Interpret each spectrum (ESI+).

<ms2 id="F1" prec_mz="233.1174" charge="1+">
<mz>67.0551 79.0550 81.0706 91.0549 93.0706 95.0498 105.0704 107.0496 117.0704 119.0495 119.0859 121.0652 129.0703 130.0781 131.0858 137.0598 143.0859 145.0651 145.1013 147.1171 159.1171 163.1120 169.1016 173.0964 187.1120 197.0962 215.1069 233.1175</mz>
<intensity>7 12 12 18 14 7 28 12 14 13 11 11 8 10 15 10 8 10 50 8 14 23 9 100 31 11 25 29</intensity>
<annotation>"C5H7+" "C6H7+" "C6H9+" "C7H7+" "C7H9+" "C6H7O+" "C8H9+" "C7H7O+" "C9H9+" "C8H7O+" "C9H11+" "C8H9O+" "C10H9+" "" "C10H11+" "" "C11H11+ loss of C3H6O3" "C10H9O+ loss of C4H8O2" "C11H13+ loss of C3H4O3" "" "C12H15+ loss of C2H2O3" "C11H15O+ loss of C3H2O2" "C13H13+ loss of CH2O2 + H2O" "C12H13O+ loss of C2H4O2" "C13H15O+ loss of CH2O2" "" "C14H15O2+ loss of H2O" "precursor"</annotation>
</ms2>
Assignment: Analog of Leucodin (CC1=C2C(=O)CC(C)=C2C2OC(=O)C(C)C2CC1); mass difference -14.0157, -CH2. (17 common, 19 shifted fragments) Formula C14H16O3, [M+H]+. Reads as one CH2 fewer (demethylated form or lower homolog). The scaffold is a hypothesis. CE 27.5.

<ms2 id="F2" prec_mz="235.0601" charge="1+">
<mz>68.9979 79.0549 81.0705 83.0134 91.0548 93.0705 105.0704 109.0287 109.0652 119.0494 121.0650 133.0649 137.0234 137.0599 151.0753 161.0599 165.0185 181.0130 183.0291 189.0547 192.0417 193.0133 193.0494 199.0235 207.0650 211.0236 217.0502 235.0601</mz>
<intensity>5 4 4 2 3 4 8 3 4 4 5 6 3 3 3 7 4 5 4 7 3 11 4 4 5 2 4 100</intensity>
<annotation>"C3HO2+" "C6H7+" "" "C4H3O2+" "C7H7+" "" "C8H9+" "C6H5O2+" "" "C8H7O+" "C8H9O+" "C9H9O+" "C7H5O3+ loss of C5H6O2" "C8H9O2+ loss of C4H2O3" "C9H11O2+ loss of C3O3" "C10H9O2+ loss of C2H2O3" "C8H5O4+ loss of C4H6O" "C8H5O5+ loss of C4H6" "C8H7O5+ loss of C4H4" "C11H9O3+ loss of CH2O2" "C10H8O4+•" "C9H5O5+ loss of C3H6" "C10H9O4+ loss of C2H2O" "" "C11H11O4+ loss of CO" "" "C12H9O4+ loss of H2O" "precursor"</annotation>
</ms2>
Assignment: Composition C12H11O5+; not identified further. CE 27.5.

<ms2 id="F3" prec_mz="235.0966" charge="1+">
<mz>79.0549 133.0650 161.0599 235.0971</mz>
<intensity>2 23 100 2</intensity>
<annotation>"" "C9H9O+" "C10H9O2+ loss of C3H6O2" "precursor"</annotation>
</ms2>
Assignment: Likely formula C13H14O4 ([M+H]+, ion C13H15O4+). Likely class: Cinnamic acids and derivatives. CE 27.5.
Structure candidates for C13H14O4 [M+H]+, most likely first: 10% methyl (E)-5-(4-methoxyphenyl)-3-oxopent-4-enoate, COC(=O)CC(=O)C=Cc1ccc(OC)cc1 | 9% COc1ccc(C=CC(=O)C(C)C(=O)O)cc1 (in silico) | 8% oxiran-2-ylmethyl 3-(4-methoxyphenyl)prop-2-enoate, COc1ccc(C=CC(=O)OCC2CO2)cc1 | 73% other

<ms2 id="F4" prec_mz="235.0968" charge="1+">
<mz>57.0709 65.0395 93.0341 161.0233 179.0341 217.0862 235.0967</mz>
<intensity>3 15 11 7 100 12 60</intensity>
<annotation>"" "C5H5+" "C6H5O+" "C9H5O3+ loss of C4H10O" "C9H7O4+ loss of C4H8" "C13H13O3+ loss of H2O" "precursor"</annotation>
</ms2>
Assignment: Composition C13H15O4+; not identified further. CE 27.5.
Structure candidates for C13H14O4 [M+H]+, most likely first: 31% 7-hydroxy-2,2,5-trimethyl-4-oxo-3H-chromene-8-carbaldehyde, Cc1cc(O)c(C=O)c2c1C(=O)CC(C)(C)O2 | 6% CC(C)=CCc1c(O)cc(C=O)c(C=O)c1O | 63% other

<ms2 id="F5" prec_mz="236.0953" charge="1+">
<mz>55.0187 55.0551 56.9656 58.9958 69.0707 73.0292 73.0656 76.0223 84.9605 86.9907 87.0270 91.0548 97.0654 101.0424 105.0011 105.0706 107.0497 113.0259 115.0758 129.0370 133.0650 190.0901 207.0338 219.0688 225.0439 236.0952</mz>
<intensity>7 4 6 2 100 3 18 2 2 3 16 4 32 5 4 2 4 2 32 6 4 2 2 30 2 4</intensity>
<annotation>"C3H3O+" "C4H7+" "" "" "C5H9+" "" "C4H9O+" "" "" "" "C4H7S+" "C7H7+" "C6H9O+" "C5H9S+" "" "" "" "" "C6H11O2+" "C6H9OS+" "" "" "" "C9H15O4S+ loss of NH3" "" "precursor"</annotation>
</ms2>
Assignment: Composition C9H18NO4S+; not identified further. Likely class: Carboxylic acids and derivatives. CE 27.5.

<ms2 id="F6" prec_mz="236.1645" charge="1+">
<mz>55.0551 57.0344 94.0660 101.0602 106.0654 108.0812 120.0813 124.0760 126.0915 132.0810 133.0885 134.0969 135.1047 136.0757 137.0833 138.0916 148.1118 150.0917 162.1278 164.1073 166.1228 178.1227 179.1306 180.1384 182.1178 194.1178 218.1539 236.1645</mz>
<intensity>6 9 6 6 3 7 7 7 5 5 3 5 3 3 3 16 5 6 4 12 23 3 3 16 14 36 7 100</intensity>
<annotation>"C4H7+" "C3H5O+" "C6H8N+" "C5H9O2+" "C7H8N+" "C7H10N+" "C8H10N+" "C7H10NO+" "C7H12NO+" "C9H10N+" "" "C9H12N+" "" "C8H10NO+" "" "C8H12NO+ loss of C6H10O" "C10H14N+ loss of C4H8O2" "C9H12NO+ loss of C5H10O" "C11H16N+ loss of C3H6O2" "C10H14NO+ loss of C4H8O" "C10H16NO+ loss of C4H6O" "C11H16NO+ loss of C3H6O" "" "C11H18NO+ loss of C3H4O" "C10H16NO2+ loss of C4H6" "C11H16NO2+ loss of C3H6" "C14H20NO+ loss of H2O" "precursor"</annotation>
</ms2>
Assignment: Composition C14H22NO2+; not identified further. CE 27.5.

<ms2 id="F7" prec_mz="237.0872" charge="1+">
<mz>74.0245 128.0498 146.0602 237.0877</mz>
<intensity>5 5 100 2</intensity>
<annotation>"C2H4NO2+" "C9H6N+" "C9H8NO+ loss of C2H5NO3" "precursor"</annotation>
</ms2>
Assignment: Composition C11H13N2O4+; not identified further. CE 27.5.
Structure candidates for C11H12N2O4 [M+H]+, most likely first: 34% 3-(3-hydroxy-2-oxo-2,3-dihydro-1H-indol-3-yl)-alanine, NC(CC1(O)C(=O)Nc2ccccc21)C(=O)O | 6% O=C(O)C(Cc1c[nH]c2ccc(O)cc12)NO | 4% Formylkynurenine, NC(CC(=O)c1ccccc1NC=O)C(=O)O | 56% other

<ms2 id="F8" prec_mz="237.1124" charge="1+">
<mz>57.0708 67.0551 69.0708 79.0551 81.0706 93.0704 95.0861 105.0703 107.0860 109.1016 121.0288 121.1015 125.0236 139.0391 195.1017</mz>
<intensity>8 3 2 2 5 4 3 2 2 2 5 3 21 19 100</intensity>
<annotation>"C4H9+" "" "" "" "C6H9+" "" "" "" "" "" "C7H5O2+" "" "C6H5O3+" "C7H7O3+ loss of C6H10O" "C11H15O3+ loss of C2H2O"</annotation>
</ms2>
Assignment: Likely formula C13H16O4 ([M+H]+, ion C13H17O4+). CE 27.5.

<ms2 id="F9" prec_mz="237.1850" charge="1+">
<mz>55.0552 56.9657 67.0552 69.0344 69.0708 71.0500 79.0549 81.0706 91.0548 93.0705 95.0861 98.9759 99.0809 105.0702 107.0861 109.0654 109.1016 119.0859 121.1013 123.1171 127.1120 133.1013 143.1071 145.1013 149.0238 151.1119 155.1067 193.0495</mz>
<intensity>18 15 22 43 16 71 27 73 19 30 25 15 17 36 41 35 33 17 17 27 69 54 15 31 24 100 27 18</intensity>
<annotation>"C4H7+" "" "C5H7+" "C4H5O+" "C5H9+" "C4H7O+" "C6H7+" "C6H9+" "C7H7+" "C7H9+" "C7H11+" "" "C6H11O+" "C8H9+" "C8H11+" "C7H9O+" "C8H13+" "C9H11+" "C9H13+" "C9H15+" "C8H15O+" "C10H13+" "C8H15O2+ loss of C7H10" "" "" "C10H15O+ loss of C5H10O" "C9H15O2+ loss of C6H10" ""</annotation>
</ms2>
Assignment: Composition C15H25O2+; not identified further. CE 27.5.

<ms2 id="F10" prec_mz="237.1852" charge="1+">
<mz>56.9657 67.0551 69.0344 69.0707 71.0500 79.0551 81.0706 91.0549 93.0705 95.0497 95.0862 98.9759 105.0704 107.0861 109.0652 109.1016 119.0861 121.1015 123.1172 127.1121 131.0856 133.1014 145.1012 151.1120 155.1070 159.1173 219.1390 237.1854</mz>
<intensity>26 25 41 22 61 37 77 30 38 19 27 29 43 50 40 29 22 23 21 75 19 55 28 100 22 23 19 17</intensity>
<annotation>"" "C5H7+" "C4H5O+" "C5H9+" "C4H7O+" "C6H7+" "C6H9+" "C7H7+" "C7H9+" "C6H7O+" "C7H11+" "" "C8H9+" "C8H11+" "C7H9O+" "C8H13+" "C9H11+" "C9H13+" "C9H15+" "C8H15O+" "" "C10H13+" "" "C10H15O+ loss of C5H10O" "C9H15O2+ loss of C6H10" "C12H15+ loss of C3H10O2" "" "precursor"</annotation>
</ms2>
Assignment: Composition C15H25O2+; not identified further. CE 27.5.

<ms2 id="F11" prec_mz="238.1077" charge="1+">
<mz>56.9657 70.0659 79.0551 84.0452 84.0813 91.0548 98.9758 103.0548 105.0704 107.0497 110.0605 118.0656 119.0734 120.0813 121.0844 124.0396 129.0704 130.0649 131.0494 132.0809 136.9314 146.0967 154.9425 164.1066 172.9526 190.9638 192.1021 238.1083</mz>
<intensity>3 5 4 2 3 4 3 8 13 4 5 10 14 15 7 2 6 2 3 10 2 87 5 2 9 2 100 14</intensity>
<annotation>"" "C4H8N+" "C6H7+" "" "" "C7H7+" "" "C8H7+" "C8H9+" "" "C6H8NO+" "C8H8N+" "C8H9N+•" "C8H10N+" "" "" "C10H9+" "" "" "C9H10N+" "" "C10H12N+ loss of C2H4O4" "" "" "" "" "C11H14NO2+ loss of CH2O2" "precursor"</annotation>
</ms2>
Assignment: Likely formula C12H15NO4 ([M+H]+, ion C12H16NO4+). Likely class: Carboxylic acids and derivatives. CE 27.5.
Structure candidates for C12H15NO4 [M+H]+, most likely first: 30% 1-carboxyethylphenylalanine, CC(NC(Cc1ccccc1)C(=O)O)C(=O)O | 70% other

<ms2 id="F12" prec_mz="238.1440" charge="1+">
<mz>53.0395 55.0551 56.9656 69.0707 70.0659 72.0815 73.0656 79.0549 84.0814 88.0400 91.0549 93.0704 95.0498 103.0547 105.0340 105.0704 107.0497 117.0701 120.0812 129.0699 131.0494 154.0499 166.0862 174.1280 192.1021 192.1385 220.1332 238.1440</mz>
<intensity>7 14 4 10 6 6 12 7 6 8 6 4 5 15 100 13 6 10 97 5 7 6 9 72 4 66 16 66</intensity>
<annotation>"C4H5+" "C4H7+" "" "C5H9+" "C4H8N+" "C4H10N+" "C4H9O+" "C6H7+" "C5H10N+" "C3H6NO2+" "C7H7+" "C7H9+" "C6H7O+" "C8H7+" "C7H5O+" "C8H9+" "C7H7O+" "C9H9+" "C8H10N+" "C10H9+" "" "C7H8NO3+ loss of C6H12" "C9H12NO2+ loss of C4H8O" "C12H16N+ loss of CH2O2 + H2O" "C11H14NO2+ loss of C2H6O" "C12H18NO+ loss of CH2O2" "C13H18NO2+ loss of H2O" "precursor"</annotation>
</ms2>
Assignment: Likely formula C13H19NO3 ([M+H]+, ion C13H20NO3+). Likely class: Carboxylic acids and derivatives. CE 27.5.
Structure candidates for C13H19NO3 [M+H]+, most likely first: 16% CC(O)C(C)NC(Cc1ccccc1)C(=O)O (in silico) | 84% other

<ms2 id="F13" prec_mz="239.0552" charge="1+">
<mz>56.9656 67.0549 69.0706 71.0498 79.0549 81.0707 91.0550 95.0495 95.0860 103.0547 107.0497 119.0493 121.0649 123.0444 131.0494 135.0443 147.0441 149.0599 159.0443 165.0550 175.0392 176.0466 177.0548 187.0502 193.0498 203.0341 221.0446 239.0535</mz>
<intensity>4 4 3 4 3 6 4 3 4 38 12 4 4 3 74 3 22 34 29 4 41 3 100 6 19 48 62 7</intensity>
<annotation>"" "" "" "C4H7O+" "" "" "C7H7+" "" "" "C8H7+" "C7H7O+" "" "C8H9O+" "" "C9H7O+" "" "C9H7O2+ loss of C2H4O4" "C9H9O2+ loss of C2H2O4" "C10H7O2+ loss of CH4O4" "" "C10H7O3+ loss of CH2O2 + H2O" "" "C10H9O3+ loss of CH2O3" "" "C10H9O4+ loss of CH2O2" "C11H7O4+ loss of 2 H2O" "C11H9O5+ loss of H2O" "precursor"</annotation>
</ms2>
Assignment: Composition C11H11O6+; not identified further. CE 27.5.

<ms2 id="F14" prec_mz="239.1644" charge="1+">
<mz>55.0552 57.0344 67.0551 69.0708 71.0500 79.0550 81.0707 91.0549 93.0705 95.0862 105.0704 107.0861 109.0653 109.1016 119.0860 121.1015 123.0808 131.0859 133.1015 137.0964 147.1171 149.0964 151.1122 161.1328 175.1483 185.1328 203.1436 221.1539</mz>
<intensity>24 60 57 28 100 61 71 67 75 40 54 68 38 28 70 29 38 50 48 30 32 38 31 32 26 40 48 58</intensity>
<annotation>"C4H7+" "C3H5O+" "C5H7+" "C5H9+" "C4H7O+" "C6H7+" "C6H9+" "C7H7+" "C7H9+" "C7H11+" "C8H9+" "C8H11+" "C7H9O+" "C8H13+" "C9H11+" "C9H13+" "C8H11O+" "C10H11+" "C10H13+" "C9H13O+" "C11H15+ loss of C3H8O3" "C10H13O+ loss of C4H10O2" "C10H15O+ loss of C4H8O2" "C12H17+ loss of C2H6O3" "C13H19+ loss of CH2O2 + H2O" "C14H17+ loss of 3 H2O" "C14H19O+ loss of 2 H2O" "C14H21O2+ loss of H2O"</annotation>
</ms2>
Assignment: Composition C14H23O3+; not identified further. CE 27.5.

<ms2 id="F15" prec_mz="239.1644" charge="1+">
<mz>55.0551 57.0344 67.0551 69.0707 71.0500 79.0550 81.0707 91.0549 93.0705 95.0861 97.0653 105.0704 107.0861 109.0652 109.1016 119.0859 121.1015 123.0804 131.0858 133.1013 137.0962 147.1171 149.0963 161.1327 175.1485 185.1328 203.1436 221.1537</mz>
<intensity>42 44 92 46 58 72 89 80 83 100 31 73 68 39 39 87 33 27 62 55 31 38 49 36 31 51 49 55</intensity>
<annotation>"C4H7+" "C3H5O+" "C5H7+" "C5H9+" "C4H7O+" "C6H7+" "C6H9+" "C7H7+" "C7H9+" "C7H11+" "C6H9O+" "C8H9+" "C8H11+" "C7H9O+" "C8H13+" "C9H11+" "C9H13+" "C8H11O+" "C10H11+" "C10H13+" "C9H13O+" "C11H15+ loss of C3H8O3" "C10H13O+ loss of C4H10O2" "C12H17+ loss of C2H6O3" "C13H19+ loss of CH2O2 + H2O" "C14H17+ loss of 3 H2O" "C14H19O+ loss of 2 H2O" "C14H21O2+ loss of H2O"</annotation>
</ms2>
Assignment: Composition C14H23O3+; not identified further. CE 27.5.

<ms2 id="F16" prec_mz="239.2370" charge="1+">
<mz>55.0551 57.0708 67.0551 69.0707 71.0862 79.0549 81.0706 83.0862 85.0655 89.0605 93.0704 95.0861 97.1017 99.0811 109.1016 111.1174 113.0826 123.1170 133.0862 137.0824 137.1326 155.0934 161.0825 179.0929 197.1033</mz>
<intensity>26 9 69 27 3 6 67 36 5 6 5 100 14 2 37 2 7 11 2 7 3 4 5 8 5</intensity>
<annotation>"C4H7+" "C4H9+" "C5H7+" "C5H9+" "" "C6H7+" "C6H9+" "C6H11+" "C5H9O+" "" "C7H9+" "C7H11+" "C7H13+" "" "C8H13+" "" "" "C9H15+" "" "" "" "" "" "" ""</annotation>
</ms2>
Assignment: Composition C16H31O+; not identified further. CE 27.5.

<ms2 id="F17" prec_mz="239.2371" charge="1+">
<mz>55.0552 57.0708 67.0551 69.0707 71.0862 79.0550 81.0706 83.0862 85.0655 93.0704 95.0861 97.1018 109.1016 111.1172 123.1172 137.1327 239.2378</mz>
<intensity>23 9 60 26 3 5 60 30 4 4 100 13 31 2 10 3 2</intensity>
<annotation>"C4H7+" "C4H9+" "C5H7+" "C5H9+" "" "C6H7+" "C6H9+" "C6H11+" "C5H9O+" "" "C7H11+" "C7H13+" "C8H13+" "" "C9H15+" "" "precursor"</annotation>
</ms2>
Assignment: Composition C16H31O+; not identified further. CE 27.5.

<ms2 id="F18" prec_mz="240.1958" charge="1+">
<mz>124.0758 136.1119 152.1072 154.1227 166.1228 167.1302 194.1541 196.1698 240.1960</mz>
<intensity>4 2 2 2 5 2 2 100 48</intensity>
<annotation>"C7H10NO+" "" "" "" "C10H16NO+ loss of C4H10O" "" "" "C12H22NO+ loss of C2H4O" "precursor"</annotation>
</ms2>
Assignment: Composition C14H26NO2+; not identified further. CE 27.5.

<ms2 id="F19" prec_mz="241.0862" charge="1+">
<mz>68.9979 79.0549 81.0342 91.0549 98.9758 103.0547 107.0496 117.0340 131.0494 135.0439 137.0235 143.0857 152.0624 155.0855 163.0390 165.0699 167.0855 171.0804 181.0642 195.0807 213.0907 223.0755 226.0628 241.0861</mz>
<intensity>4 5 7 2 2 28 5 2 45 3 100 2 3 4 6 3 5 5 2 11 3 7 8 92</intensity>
<annotation>"C3HO2+" "C6H7+" "C5H5O+" "C7H7+" "" "C8H7+" "C7H7O+" "C8H5O+" "C9H7O+" "C8H7O2+" "C7H5O3+" "C11H11+ loss of C4H2O3" "" "C12H11+ loss of C3H2O3" "C9H7O3+ loss of C6H6" "C13H9+ loss of C2H4O3" "C13H11+ loss of C2H2O3" "C12H11O+ loss of C3H2O2" "C13H9O+ loss of C2H4O2" "C14H11O+ loss of CH2O2" "" "C15H11O2+ loss of H2O" "" "precursor"</annotation>
</ms2>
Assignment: 7-Hydroxyflavanone, C15H12O3, [M+H]+, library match (level 2). SMILES O=C1CC(c2ccccc2)Oc2cc(O)ccc21 Could also be 2',4'-Dihydroxychalcone (O=C(C=Cc1ccccc1)c1ccc(O)cc1O). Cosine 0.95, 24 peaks. CE 27.5.

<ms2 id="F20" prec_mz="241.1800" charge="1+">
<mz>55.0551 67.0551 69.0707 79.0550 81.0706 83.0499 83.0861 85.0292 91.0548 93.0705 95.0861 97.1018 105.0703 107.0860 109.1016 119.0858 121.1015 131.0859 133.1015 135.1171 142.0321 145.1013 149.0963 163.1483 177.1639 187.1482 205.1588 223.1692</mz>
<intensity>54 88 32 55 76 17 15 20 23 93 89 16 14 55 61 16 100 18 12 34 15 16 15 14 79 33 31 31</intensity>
<annotation>"C4H7+" "C5H7+" "C5H9+" "C6H7+" "C6H9+" "C5H7O+" "C6H11+" "C4H5O2+" "C7H7+" "C7H9+" "C7H11+" "C7H13+" "C8H9+" "C8H11+" "C8H13+" "C9H11+" "C9H13+" "C10H11+" "" "C10H15+" "" "C11H13+ loss of C3H12O3" "" "C12H19+ loss of C2H6O3" "C13H21+ loss of CH2O2 + H2O" "C14H19+ loss of 3 H2O" "C14H21O+ loss of 2 H2O" "C14H23O2+ loss of H2O"</annotation>
</ms2>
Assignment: Composition C14H25O3+; not identified further. CE 27.5.

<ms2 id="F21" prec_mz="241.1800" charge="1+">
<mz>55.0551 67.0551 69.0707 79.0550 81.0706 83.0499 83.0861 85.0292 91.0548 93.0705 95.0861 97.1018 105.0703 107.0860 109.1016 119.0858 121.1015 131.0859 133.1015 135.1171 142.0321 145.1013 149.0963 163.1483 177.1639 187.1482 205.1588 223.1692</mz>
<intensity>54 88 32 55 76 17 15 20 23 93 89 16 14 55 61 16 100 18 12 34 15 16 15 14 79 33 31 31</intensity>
<annotation>"C4H7+" "C5H7+" "C5H9+" "C6H7+" "C6H9+" "C5H7O+" "C6H11+" "C4H5O2+" "C7H7+" "C7H9+" "C7H11+" "C7H13+" "C8H9+" "C8H11+" "C8H13+" "C9H11+" "C9H13+" "C10H11+" "" "C10H15+" "" "C11H13+ loss of C3H12O3" "" "C12H19+ loss of C2H6O3" "C13H21+ loss of CH2O2 + H2O" "C14H19+ loss of 3 H2O" "C14H21O+ loss of 2 H2O" "C14H23O2+ loss of H2O"</annotation>
</ms2>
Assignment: Composition C14H25O3+; not identified further. CE 27.5.

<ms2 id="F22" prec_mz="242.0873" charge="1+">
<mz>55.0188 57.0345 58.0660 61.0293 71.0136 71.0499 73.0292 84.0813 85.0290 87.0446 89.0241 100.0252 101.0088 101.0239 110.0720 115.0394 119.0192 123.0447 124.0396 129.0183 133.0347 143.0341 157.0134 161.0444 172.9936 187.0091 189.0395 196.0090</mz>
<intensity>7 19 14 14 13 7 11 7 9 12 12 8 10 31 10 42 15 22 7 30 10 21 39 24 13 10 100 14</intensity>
<annotation>"C3H3O+" "C3H5O+" "" "C2H5O2+" "C3H3O2+" "C4H7O+" "C3H5O2+" "" "C4H5O2+" "C4H7O2+" "C3H5O3+" "" "" "C4H5O3+" "" "C5H7O3+" "" "" "" "C5H5O4+" "" "C6H7O4+ loss of CH9NO4" "C6H5O5+ loss of CH11NO3" "C6H9O5+ loss of CH7NO3" "" "" "C7H9O6+ loss of 2 H2O + NH3" ""</annotation>
</ms2>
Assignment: Likely formula C7H12O8 ([M+NH4]+, ion C7H16NO8+). CE 27.5.

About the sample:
Organism listed for the study: Rhynchosia volubilis
Instrument: Q Exactive
Study: Reference metabolome of Rhynchosia volubilis, several tissues, redundant spectra removed
